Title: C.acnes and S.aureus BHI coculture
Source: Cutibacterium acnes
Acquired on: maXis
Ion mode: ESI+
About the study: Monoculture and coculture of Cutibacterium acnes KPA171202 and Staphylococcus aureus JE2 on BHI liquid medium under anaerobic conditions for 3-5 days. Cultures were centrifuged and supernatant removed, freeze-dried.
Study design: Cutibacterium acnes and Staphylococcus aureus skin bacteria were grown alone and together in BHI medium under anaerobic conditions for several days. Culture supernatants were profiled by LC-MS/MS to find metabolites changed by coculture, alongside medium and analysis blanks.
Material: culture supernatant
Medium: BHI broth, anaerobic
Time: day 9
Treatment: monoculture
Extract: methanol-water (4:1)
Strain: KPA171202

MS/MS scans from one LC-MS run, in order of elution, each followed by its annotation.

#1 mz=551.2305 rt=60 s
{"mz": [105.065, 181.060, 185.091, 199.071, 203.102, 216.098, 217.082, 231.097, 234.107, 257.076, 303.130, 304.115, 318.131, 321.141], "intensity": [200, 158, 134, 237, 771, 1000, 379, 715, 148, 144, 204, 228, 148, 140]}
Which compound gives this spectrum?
Ion C20H35N6O12+, likely [M+H]+ of C20H34N6O12; structure open. Likely class: Carboxylic acids and derivatives. (p = 0.96).
Annotated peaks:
  105.065: C3H9N2O2+
  181.060: C8H9N2O3+
  185.091: C8H13N2O3+
  203.102: C8H15N2O4+
  217.082: C9H9N6O+
  234.107: C8H16N3O5+
  304.115: C13H20O8+•
  318.131: C17H20NO5+
Possible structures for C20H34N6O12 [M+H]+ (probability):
  15% CC(O)C(N)C(=O)NC(CCC(=O)O)C(=O)NC(CO)C(=O)NC(CCC(N)=O)C(=O)NC(CO)C(=O)O (in silico)
  85% not listed

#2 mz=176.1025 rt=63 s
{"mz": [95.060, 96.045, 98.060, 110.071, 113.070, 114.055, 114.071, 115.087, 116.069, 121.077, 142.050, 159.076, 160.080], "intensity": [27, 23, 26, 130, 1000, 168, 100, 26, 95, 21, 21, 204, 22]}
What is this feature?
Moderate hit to Citrulline, NC(=O)NCCCC(N)C(=O)O; C6H13N3O3 as [M+H]+. The formula is firmer than the structure.
Annotated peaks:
  96.045: C5H6NO+ loss of CH8N2O2
  113.070: C5H9N2O+ loss of CH5NO2
  114.055: C5H8NO2+ loss of CH6N2O
  116.069: C5H10NO2+ loss of CH4N2O
  159.076: C6H11N2O3+ loss of NH3

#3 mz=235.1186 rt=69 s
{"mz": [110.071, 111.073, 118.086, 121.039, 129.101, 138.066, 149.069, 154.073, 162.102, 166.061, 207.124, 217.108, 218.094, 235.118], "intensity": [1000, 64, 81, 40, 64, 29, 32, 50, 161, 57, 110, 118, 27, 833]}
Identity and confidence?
The ion is C11H15N4O2+. Likely class: Carboxylic acids and derivatives. (p = 1.00).
Annotated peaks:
  110.071: C5H8N3+ loss of C6H7NO2
  118.086: C5H12NO2+ loss of C6H3N3
  162.102: C9H12N3+ loss of C2H3NO2
  166.061: C7H8N3O2+ loss of C4H7N
  235.118: C11H15N4O2+ precursor

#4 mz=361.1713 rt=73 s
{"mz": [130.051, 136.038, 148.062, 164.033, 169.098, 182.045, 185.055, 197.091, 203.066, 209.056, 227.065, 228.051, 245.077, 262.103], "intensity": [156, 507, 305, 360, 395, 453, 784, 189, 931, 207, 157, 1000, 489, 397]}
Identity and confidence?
Ion C14H25N4O7+, likely [M+H]+ of C14H24N4O7; structure open. (p = 0.99).
Annotated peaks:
  136.038: C7H6NO2+
  148.062: C8H8N2O+•
  164.033: C8H6NO3+ loss of C6H19N3O4
  182.045: C8H8NO4+ loss of C6H17N3O3
  185.055: C7H9N2O4+ loss of C7H16N2O3
  197.091: C9H13N2O3+ loss of C5H12N2O4
  227.065: C9H11N2O5+ loss of C5H14N2O2
  228.051: C12H8N2O3+•
  245.077: C12H11N3O3+•
Possible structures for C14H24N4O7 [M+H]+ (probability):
  47% Val-Asn-Glu, CC(C)C(N)C(=O)NC(CC(N)=O)C(=O)NC(CCC(=O)O)C(=O)O
  53% not listed

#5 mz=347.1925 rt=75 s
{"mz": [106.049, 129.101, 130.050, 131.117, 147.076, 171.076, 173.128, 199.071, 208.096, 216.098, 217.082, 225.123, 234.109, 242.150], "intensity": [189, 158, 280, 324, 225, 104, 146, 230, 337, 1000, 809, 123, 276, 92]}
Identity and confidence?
Ion C14H27N4O6+, likely [M+H]+ of C14H26N4O6; structure open. Likely class: Polypeptides. (p = 0.99).
Annotated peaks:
  106.049: C3H8NO3+
  129.101: C6H13N2O+
  130.050: C5H8NO3+
  131.117: C6H15N2O+
  147.076: C5H11N2O3+
  171.076: C7H11N2O3+ loss of C7H16N2O3
  173.128: C8H17N2O2+ loss of C6H10N2O4
  199.071: C8H11N2O4+ loss of C6H16N2O2
  208.096: C11H14NO3+ loss of C3H13N3O3
  217.082: C11H11N3O2+•
Possible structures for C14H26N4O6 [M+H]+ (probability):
  9% Ile-Gln-Ser, CCC(C)C(N)C(=O)NC(CCC(N)=O)C(=O)NC(CO)C(=O)O
  6% Leu-Gln-Ser, CC(C)CC(N)C(=O)NC(CCC(N)=O)C(=O)NC(CO)C(=O)O
  85% not listed

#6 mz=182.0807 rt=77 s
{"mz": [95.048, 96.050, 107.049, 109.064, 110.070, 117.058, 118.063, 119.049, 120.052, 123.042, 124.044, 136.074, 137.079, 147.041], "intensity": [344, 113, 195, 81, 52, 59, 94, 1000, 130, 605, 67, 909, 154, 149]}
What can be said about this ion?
The ion is C9H12NO3+. This ion alone may not settle the call. (p = 0.98).
Annotated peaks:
  95.048: C6H7O+ loss of C3H5NO2
  107.049: C7H7O+ loss of C2H5NO2
  109.064: C7H9O+ loss of C2H3NO2
  119.049: C8H7O+ loss of CH5NO2

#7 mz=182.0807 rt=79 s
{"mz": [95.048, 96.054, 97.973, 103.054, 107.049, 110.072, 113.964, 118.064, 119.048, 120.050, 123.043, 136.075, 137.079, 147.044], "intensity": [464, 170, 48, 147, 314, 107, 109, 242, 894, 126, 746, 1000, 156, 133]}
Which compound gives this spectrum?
C9H11NO3, [M+H]+: Tyrosine or an isomer (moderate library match). NC(Cc1ccc(O)cc1)C(=O)O The isomer o-Tyrosine (NC(Cc1ccccc1O)C(=O)O) fits about as well. Belongs to Organic acids and derivatives > Carboxylic acids and derivatives.
Annotated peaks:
  95.048: C6H7O+ loss of C3H5NO2
  103.054: C8H7+ loss of CH5NO3
  107.049: C7H7O+ loss of C2H5NO2
  119.048: C8H7O+ loss of CH5NO2
  123.043: C7H7O2+ loss of C2H5NO
  136.075: C8H10NO+ loss of CH2O2
  147.044: C9H7O2+ loss of H2O + NH3

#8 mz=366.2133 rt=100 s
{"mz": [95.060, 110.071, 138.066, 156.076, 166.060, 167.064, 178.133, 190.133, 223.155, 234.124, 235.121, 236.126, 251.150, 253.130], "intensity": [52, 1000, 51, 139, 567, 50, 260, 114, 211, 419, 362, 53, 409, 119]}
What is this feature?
Ion C17H28N5O4+, likely [M+H]+ of C17H27N5O4; structure open. (p = 0.99).
Annotated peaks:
  95.060: C5H7N2+
  110.071: C5H8N3+
  138.066: C6H8N3O+
  156.076: C6H10N3O2+
  166.060: C7H8N3O2+
  178.133: C10H16N3+ loss of C7H12N2O4
  190.133: C11H16N3+ loss of C6H12N2O4
  223.155: C13H21NO2+•
  234.124: C14H18O3+•
  235.121: C16H15N2+ loss of CH13N3O4
  251.150: C14H21NO3+•
Possible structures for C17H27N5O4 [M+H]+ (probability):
  47% CC(C)CC(N)C(=O)NC(Cc1cnc[nH]1)C(=O)N1CCCC1C(=O)O
  11% CCC(C)C(N)C(=O)NC(Cc1cnc[nH]1)C(=O)N1CCCC1C(=O)O
  42% not listed

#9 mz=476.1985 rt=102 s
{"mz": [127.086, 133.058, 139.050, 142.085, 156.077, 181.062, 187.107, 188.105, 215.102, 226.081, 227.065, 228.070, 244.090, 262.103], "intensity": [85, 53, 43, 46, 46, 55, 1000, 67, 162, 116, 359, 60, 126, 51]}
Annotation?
Ion C18H30N5O10+, likely [M+H]+ of C18H29N5O10; structure open. Likely class: Polypeptides. (p = 0.93).
Annotated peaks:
  127.086: C6H11N2O+
  139.050: C6H7N2O2+
  142.085: C7H12NO2+
  187.107: C8H15N2O3+
  188.105: C12H14NO+
  215.102: C9H15N2O4+
  226.081: C9H12N3O4+
  227.065: C9H11N2O5+
  244.090: C9H14N3O5+
Possible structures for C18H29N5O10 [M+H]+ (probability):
  19% CC(C)C(NC(=O)C(N)CC(=O)O)C(=O)NC(CCC(=O)O)C(=O)NC(CC(N)=O)C(=O)O (in silico)
  81% not listed

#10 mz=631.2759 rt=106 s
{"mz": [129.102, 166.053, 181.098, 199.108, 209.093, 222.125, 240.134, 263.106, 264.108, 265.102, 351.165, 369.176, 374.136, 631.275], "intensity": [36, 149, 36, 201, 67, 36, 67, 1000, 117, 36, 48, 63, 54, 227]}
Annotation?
Ion C26H43N6O10S+, likely [M+H]+ of C26H42N6O10S; structure open. Likely class: Polypeptides. (p = 0.93).
Annotated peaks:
  166.053: C5H12NO3S+
  351.165: C16H23N4O5+
  631.275: C26H43N6O10S+ precursor
Possible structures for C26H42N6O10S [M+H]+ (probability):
  23% CS(=O)CCC(NC(=O)C1CCCN1C(=O)C(CCC(=O)O)NC(=O)C(CCCCN)NC(=O)C1CCC(=O)N1)C(=O)O (in silico)
  77% not listed

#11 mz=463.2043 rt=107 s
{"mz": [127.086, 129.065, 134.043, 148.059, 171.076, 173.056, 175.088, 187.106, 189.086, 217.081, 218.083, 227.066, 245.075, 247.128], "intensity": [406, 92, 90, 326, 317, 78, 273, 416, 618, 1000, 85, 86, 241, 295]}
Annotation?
Ion C18H31N4O10+, likely [M+H]+ of C18H30N4O10; structure open. Likely class: Polypeptides. (p = 0.93).
Annotated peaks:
  127.086: C6H11N2O+
  129.065: C5H9N2O2+
  148.059: C5H10NO4+
  171.076: C7H11N2O3+
  187.106: C8H15N2O3+
  189.086: C7H13N2O4+
  217.081: C8H13N2O5+
  245.075: C9H13N2O6+
  247.128: C10H19N2O5+
Possible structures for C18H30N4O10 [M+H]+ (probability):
  10% CC(C)C(NC(=O)C(CC(=O)O)NC(=O)C(N)C(C)O)C(=O)NC(CCC(=O)O)C(=O)O (in silico)
  90% not listed

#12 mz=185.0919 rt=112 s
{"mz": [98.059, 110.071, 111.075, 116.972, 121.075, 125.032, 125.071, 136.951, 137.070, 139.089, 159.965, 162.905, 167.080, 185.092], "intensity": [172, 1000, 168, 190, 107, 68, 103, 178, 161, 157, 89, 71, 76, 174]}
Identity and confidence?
Ion C8H13N2O3+, likely [M+H]+ of C8H12N2O3; structure open. (p = 0.91).
Annotated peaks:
  98.059: C5H8NO+ loss of C3H5NO2
  121.075: C7H9N2+ loss of CH2O2 + H2O
  125.071: C6H9N2O+ loss of C2H4O2
  137.070: C7H9N2O+ loss of CH4O2
  167.080: C8H11N2O2+ loss of H2O
  185.092: C8H13N2O3+ precursor

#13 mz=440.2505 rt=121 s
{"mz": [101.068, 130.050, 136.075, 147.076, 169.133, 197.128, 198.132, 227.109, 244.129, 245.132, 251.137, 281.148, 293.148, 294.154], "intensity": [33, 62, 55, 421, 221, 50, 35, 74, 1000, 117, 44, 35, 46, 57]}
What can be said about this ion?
Ion C20H34N5O6+, likely [M+H]+ of C20H33N5O6; structure open. (p = 0.93).
Annotated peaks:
  136.075: C8H10NO+
  147.076: C5H11N2O3+
  169.133: C9H17N2O+
  251.137: C13H19N2O3+ loss of C7H15N3O3
  293.148: C15H21N2O4+ loss of C5H13N3O2
  294.154: C13H20N5O3+ loss of C7H14O3
Possible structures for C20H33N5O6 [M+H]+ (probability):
  24% CC(C)C(NC(=O)C1CCCN1)C(=O)N1CCCC1C(=O)NC(CCC(N)=O)C(=O)O (in silico)
  76% not listed

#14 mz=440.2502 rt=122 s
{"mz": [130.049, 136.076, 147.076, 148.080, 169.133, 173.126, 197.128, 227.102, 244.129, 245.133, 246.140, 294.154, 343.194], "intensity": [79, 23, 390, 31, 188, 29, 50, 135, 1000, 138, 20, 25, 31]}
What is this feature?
Ion C20H34N5O6+, likely [M+H]+ of C20H33N5O6; structure open. Likely class: Polypeptides. (p = 0.98).
Annotated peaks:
  130.049: C5H8NO3+
  147.076: C5H11N2O3+
  169.133: C9H17N2O+
  227.102: C10H15N2O4+
Possible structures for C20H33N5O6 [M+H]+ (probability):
  24% CC(C)C(NC(=O)C1CCCN1)C(=O)N1CCCC1C(=O)NC(CCC(N)=O)C(=O)O (in silico)
  76% not listed

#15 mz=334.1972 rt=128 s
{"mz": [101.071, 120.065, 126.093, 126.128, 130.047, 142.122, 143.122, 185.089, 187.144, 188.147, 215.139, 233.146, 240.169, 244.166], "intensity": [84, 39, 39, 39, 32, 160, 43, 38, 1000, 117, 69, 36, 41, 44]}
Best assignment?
Ion C14H28N3O6+, likely [M+H]+ of C14H27N3O6; structure open. Likely class: Polypeptides. (p = 0.98).
Annotated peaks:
  101.071: C4H9N2O+
  142.122: C8H16NO+ loss of C6H12N2O5
  187.144: C9H19N2O2+ loss of C5H9NO4
  240.169: C12H22N3O2+ loss of C2H6O4
Possible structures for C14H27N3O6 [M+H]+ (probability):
  10% Leu-Thr-Thr, CC(C)CC(N)C(=O)NC(C(=O)NC(C(=O)O)C(C)O)C(C)O
  4% Ile-Thr-Thr, CCC(C)C(N)C(=O)NC(C(=O)NC(C(=O)O)C(C)O)C(C)O
  4% Thr-Ile-Thr, CCC(C)C(NC(=O)C(N)C(C)O)C(=O)NC(C(=O)O)C(C)O
  82% not listed

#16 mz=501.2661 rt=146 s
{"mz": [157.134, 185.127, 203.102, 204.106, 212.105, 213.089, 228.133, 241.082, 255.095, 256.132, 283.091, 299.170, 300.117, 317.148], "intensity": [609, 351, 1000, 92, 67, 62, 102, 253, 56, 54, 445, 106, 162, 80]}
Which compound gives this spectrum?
Ion C21H37N6O8+, likely [M+H]+ of C21H36N6O8; structure open. Likely class: Polypeptides. (p = 0.98).
Annotated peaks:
  185.127: C9H17N2O2+
  212.105: C14H14NO+
  213.089: C14H13O2+
  228.133: C10H18N3O3+
  241.082: C11H9N6O+
  255.095: C11H15N2O5+
  256.132: C16H18NO2+
  283.091: C12H15N2O6+
  299.170: C13H23N4O4+
  300.117: C12H18N3O6+
Possible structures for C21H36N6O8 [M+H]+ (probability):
  7% CC(C)CC(NC(=O)C(C)N)C(=O)NC(CC(N)=O)C(=O)N1CCCC1C(=O)NC(CO)C(=O)O (in silico)
  4% CCC(C)C(NC(=O)C(C)N)C(=O)NC(CC(N)=O)C(=O)N1CCCC1C(=O)NC(CO)C(=O)O (in silico)
  89% not listed

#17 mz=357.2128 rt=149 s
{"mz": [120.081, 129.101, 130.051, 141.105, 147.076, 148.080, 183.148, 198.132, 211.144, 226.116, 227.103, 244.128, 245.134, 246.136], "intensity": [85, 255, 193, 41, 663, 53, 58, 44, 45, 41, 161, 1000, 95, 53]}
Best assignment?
Ion C16H29N4O5+, likely [M+H]+ of C16H28N4O5; structure open. (p = 0.96).
Annotated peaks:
  120.081: C8H10N+
  129.101: C6H13N2O+
  147.076: C5H11N2O3+
  183.148: C10H19N2O+ loss of C6H10N2O4
  227.103: C13H13N3O+•
  244.128: C10H18N3O4+ loss of C6H11NO
Possible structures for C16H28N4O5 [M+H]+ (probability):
  22% Ile-Pro-Gln, CCC(C)C(N)C(=O)N1CCCC1C(=O)NC(CCC(N)=O)C(=O)O
  11% Leu-Pro-Gln, CC(C)CC(N)C(=O)N1CCCC1C(=O)NC(CCC(N)=O)C(=O)O
  67% not listed

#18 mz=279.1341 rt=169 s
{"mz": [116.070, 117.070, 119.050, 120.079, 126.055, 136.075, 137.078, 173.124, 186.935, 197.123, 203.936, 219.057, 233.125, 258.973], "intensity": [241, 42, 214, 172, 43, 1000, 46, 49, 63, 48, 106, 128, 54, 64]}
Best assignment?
Ion C14H19N2O4+, likely [M+H]+ of C14H18N2O4; structure open. Likely class: Carboxylic acids and derivatives. (p = 0.94).
Annotated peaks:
  116.070: C5H10NO2+ loss of C9H9NO2
  120.079: C8H10N+ loss of C6H9NO4
  126.055: C6H8NO2+ loss of C8H11NO2
  136.075: C8H10NO+ loss of C6H9NO3

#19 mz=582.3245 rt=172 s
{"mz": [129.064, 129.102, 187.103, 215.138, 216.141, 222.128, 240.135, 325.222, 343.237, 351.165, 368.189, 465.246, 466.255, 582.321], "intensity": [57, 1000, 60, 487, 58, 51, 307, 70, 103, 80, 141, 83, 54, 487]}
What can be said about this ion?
Ion C26H44N7O8+, likely [M+H]+ of C26H43N7O8; structure open. Likely class: Polypeptides. (p = 0.94).
Annotated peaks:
  129.102: C6H13N2O+
  215.138: C10H19N2O3+
  240.135: C14H16N4+•
  325.222: C16H29N4O3+
  343.237: C21H31N2O2+
  351.165: C16H23N4O5+
  368.189: C16H26N5O5+
  466.255: C24H32N7O3+ loss of C2H12O5
  582.321: C26H44N7O8+ precursor

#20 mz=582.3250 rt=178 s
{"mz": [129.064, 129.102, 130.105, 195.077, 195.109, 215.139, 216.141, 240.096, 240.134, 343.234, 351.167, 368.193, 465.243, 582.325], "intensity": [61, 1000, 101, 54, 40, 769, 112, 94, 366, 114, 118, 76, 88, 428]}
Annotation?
Ion C26H44N7O8+, likely [M+H]+ of C26H43N7O8; structure open. Likely class: Polypeptides. (p = 0.99).
Annotated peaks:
  129.064: C5H9N2O2+
  129.102: C6H13N2O+
  215.139: C10H19N2O3+
  240.096: C10H14N3O4+
  240.134: C13H20O4+•
  351.167: C18H25NO6+•
  582.325: C26H44N7O8+ precursor
Possible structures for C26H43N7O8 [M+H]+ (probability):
  17% CC(C)C(NC(=O)C1CCCN1C(=O)C(CCCCN)NC(=O)C(CCC(N)=O)NC(=O)C1CCC(=O)N1)C(=O)O (in silico)
  83% not listed

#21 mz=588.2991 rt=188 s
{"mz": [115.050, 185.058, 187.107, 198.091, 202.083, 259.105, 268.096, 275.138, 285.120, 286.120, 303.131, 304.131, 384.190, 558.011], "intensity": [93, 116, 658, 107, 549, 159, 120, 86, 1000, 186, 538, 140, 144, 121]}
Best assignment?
Ion C24H42N7O10+, likely [M+H]+ of C24H41N7O10; structure open. Likely class: Carboxylic acids and derivatives. (p = 0.95).
Annotated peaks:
  115.050: C4H7N2O2+
  185.058: C12H9O2+
  187.107: C8H15N2O3+
  198.091: C13H12NO+
  202.083: C10H10N4O+•
  259.105: C14H15N2O3+
  268.096: C16H14NO3+
  275.138: C15H19N2O3+
  286.120: C20H16NO+
  303.131: C16H19N2O4+
  304.131: C20H18NO2+
  384.190: C21H26N3O4+

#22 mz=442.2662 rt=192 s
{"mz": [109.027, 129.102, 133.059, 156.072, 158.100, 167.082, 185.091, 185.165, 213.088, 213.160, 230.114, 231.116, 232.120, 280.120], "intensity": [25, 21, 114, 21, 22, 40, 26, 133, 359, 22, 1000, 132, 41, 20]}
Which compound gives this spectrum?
Ion C20H36N5O6+, likely [M+H]+ of C20H35N5O6; structure open. (p = 0.97).
Annotated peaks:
  133.059: C4H9N2O3+
  185.165: C10H21N2O+
  213.088: C12H11N3O+•
Possible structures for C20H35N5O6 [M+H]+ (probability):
  10% CCC(C)C(N)C(=O)NC(C(=O)N1CCCC1C(=O)NC(CC(N)=O)C(=O)O)C(C)C (in silico)
  7% CC(C)CC(N)C(=O)NC(C(=O)N1CCCC1C(=O)NC(CC(N)=O)C(=O)O)C(C)C (in silico)
  83% not listed

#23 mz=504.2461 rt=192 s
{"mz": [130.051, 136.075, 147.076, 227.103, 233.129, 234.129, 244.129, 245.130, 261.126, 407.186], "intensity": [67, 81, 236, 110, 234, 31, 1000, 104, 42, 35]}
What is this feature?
Ion C24H34N5O7+, likely [M+H]+ of C24H33N5O7; structure open. Likely class: Polypeptides. (p = 0.97).
Annotated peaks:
  136.075: C8H10NO+
  147.076: C5H11N2O3+
  261.126: C19H17O+
Possible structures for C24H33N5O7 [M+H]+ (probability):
  23% NC(=O)CCC(NC(=O)C1CCCN1C(=O)C(Cc1ccc(O)cc1)NC(=O)C1CCCN1)C(=O)O (in silico)
  77% not listed

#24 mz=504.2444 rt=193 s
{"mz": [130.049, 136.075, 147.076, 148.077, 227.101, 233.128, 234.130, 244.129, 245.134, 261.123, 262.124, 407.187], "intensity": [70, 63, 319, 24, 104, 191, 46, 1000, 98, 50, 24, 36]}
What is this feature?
Ion C24H34N5O7+, likely [M+H]+ of C24H33N5O7; structure open. Likely class: Polypeptides. (p = 0.99).
Annotated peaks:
  130.049: C5H8NO3+
  136.075: C8H10NO+
  147.076: C5H11N2O3+
  227.101: C10H15N2O4+
  233.128: C13H17N2O2+
  261.123: C14H17N2O3+
Possible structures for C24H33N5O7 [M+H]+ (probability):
  23% NC(=O)CCC(NC(=O)C1CCCN1C(=O)C(Cc1ccc(O)cc1)NC(=O)C1CCCN1)C(=O)O (in silico)
  77% not listed

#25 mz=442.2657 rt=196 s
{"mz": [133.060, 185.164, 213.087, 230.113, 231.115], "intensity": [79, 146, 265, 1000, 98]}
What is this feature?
Ion C20H36N5O6+, likely [M+H]+ of C20H35N5O6; structure open. (p = 1.00).
Annotated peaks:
  133.060: C4H9N2O3+
  185.164: C10H21N2O+
  213.087: C9H13N2O4+
Possible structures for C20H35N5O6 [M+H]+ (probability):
  10% CCC(C)C(N)C(=O)NC(C(=O)N1CCCC1C(=O)NC(CC(N)=O)C(=O)O)C(C)C (in silico)
  7% CC(C)CC(N)C(=O)NC(C(=O)N1CCCC1C(=O)NC(CC(N)=O)C(=O)O)C(C)C (in silico)
  83% not listed

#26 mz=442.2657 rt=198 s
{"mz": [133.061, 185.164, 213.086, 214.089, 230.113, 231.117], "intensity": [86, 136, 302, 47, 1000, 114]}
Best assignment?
Ion C20H36N5O6+, likely [M+H]+ of C20H35N5O6; structure open. (p = 1.00).
Annotated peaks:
  133.061: C4H9N2O3+
  185.164: C10H21N2O+
  213.086: C9H13N2O4+
  230.113: C9H16N3O4+
Possible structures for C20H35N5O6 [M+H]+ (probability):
  10% CCC(C)C(N)C(=O)NC(C(=O)N1CCCC1C(=O)NC(CC(N)=O)C(=O)O)C(C)C (in silico)
  7% CC(C)CC(N)C(=O)NC(C(=O)N1CCCC1C(=O)NC(CC(N)=O)C(=O)O)C(C)C (in silico)
  83% not listed

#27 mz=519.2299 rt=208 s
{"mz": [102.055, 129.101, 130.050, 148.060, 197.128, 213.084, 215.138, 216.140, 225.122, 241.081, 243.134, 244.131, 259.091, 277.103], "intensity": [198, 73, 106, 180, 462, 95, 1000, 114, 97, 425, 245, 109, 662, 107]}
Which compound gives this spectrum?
The ion is C21H35N4O11+. Likely class: Polypeptides. (p = 0.98).
Annotated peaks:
  102.055: C4H8NO2+
  129.101: C6H13N2O+
  130.050: C5H8NO3+
  148.060: C5H10NO4+
  197.128: C10H17N2O2+
  215.138: C10H19N2O3+
  225.122: C11H17N2O3+
  241.081: C10H13N2O5+
  243.134: C14H17N3O+•
  244.131: C15H18NO2+
  259.091: C10H15N2O6+
  277.103: C13H15N3O4+•

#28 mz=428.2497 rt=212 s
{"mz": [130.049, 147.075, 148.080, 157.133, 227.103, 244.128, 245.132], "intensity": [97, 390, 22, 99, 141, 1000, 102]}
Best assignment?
Ion C19H34N5O6+, likely [M+H]+ of C19H33N5O6; structure open. Likely class: Polypeptides. (p = 1.00).
Annotated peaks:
  130.049: C5H8NO3+
  147.075: C5H11N2O3+
  157.133: C8H17N2O+
  244.128: C10H18N3O4+ loss of C9H16N2O2
Possible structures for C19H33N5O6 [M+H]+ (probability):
  13% CCC(C)C(NC(=O)C(C)N)C(=O)N1CCCC1C(=O)NC(CCC(N)=O)C(=O)O (in silico)
  8% CC(C)CC(NC(=O)C(C)N)C(=O)N1CCCC1C(=O)NC(CCC(N)=O)C(=O)O (in silico)
  79% not listed

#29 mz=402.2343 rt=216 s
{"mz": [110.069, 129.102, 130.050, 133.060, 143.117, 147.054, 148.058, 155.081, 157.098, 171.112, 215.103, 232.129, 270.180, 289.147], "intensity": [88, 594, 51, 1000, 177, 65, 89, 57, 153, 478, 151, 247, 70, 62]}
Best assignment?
Ion C17H32N5O6+, likely [M+H]+ of C17H31N5O6; structure open. (p = 0.98).
Annotated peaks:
  129.102: C6H13N2O+
  130.050: C5H8NO3+
  133.060: C4H9N2O3+
  143.117: C7H15N2O+
  147.054: C8H7N2O+
  155.081: C7H11N2O2+
  171.112: C8H15N2O2+
  215.103: C12H13N3O+•
  270.180: C13H24N3O3+ loss of C4H8N2O3

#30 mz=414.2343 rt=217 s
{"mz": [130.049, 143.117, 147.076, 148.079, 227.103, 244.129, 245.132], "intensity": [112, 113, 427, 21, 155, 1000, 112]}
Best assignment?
Ion C18H32N5O6+, likely [M+H]+ of C18H31N5O6; structure open. Likely class: Polypeptides. (p = 1.00).
Annotated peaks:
  130.049: C5H8NO3+
  143.117: C7H15N2O+
  147.076: C5H11N2O3+
  227.103: C13H13N3O+•
Possible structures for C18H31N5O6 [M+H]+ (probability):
  11% CCC(C)C(NC(=O)CN)C(=O)N1CCCC1C(=O)NC(CCC(N)=O)C(=O)O (in silico)
  5% CC(C)CC(NC(=O)CN)C(=O)N1CCCC1C(=O)NC(CCC(N)=O)C(=O)O (in silico)
  84% not listed

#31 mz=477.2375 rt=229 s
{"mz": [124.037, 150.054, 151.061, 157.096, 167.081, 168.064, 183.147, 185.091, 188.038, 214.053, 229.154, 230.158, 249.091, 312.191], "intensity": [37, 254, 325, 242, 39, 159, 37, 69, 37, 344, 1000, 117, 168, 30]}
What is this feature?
Ion C20H37N4O7S+, likely [M+H]+ of C20H36N4O7S; structure open. Likely class: Polypeptides. (p = 0.91).
Annotated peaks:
  150.054: C8H8NO2+
  157.096: C7H13N2O2+
  168.064: C8H10NO3+
  185.091: C8H13N2O3+
  214.053: C9H12NO3S+
  229.154: C11H21N2O3+
  249.091: C17H13O2+
Possible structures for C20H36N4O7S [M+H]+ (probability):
  8% CCC(C)C(NC(=O)C1CCCN1C(=O)C(CCS(C)=O)NC(=O)C(N)C(C)O)C(=O)O (in silico)
  3% CC(C)CC(NC(=O)C1CCCN1C(=O)C(CCS(C)=O)NC(=O)C(N)C(C)O)C(=O)O (in silico)
  89% not listed

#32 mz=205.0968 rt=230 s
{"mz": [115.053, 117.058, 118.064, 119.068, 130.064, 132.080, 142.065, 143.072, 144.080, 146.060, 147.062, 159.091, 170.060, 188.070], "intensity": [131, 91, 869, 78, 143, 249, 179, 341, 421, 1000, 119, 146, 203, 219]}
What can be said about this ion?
C11H12N2O2, seen as [M+H]+. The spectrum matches Tryptophan, NC(Cc1c[nH]c2ccccc12)C(=O)O (MSI level 2). Compound class: Organoheterocyclic compounds / Indoles and derivatives.
Annotated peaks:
  115.053: C9H7+ loss of C2H6N2O2
  118.064: C8H8N+ (*c1c[nH]c2ccccc12)
  130.064: C9H8N+ indolylmethyl (quinolinium)
  132.080: C9H10N+ (*Cc1c[nH]c2ccccc12)
  142.065: C10H8N+ loss of CH5NO2
  143.072: C10H9N+•
  144.080: C10H10N+ loss of CH3NO2
  146.060: C9H8NO+ loss of C2H5NO
  159.091: C10H11N2+ tryptophan immonium
  188.070: C11H10NO2+ loss of NH3

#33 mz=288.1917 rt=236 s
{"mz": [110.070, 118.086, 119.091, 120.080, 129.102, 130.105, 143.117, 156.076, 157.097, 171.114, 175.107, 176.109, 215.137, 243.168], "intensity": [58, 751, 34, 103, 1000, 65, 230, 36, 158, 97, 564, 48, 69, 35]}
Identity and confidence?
Ion C13H26N3O4+, likely [M+H]+ of C13H25N3O4; structure open. (p = 0.97).
Annotated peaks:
  110.070: C5H8N3+ loss of C8H18O4
  118.086: C5H12NO2+ loss of C8H14N2O2
  120.080: C8H10N+ loss of C5H16N2O4
  129.102: C6H13N2O+ loss of C7H13NO3
  143.117: C7H15N2O+ loss of C6H11NO3
  157.097: C7H13N2O2+ loss of C6H13NO2
  175.107: C7H15N2O3+ loss of C6H11NO
  215.137: C10H19N2O3+ loss of C3H7NO
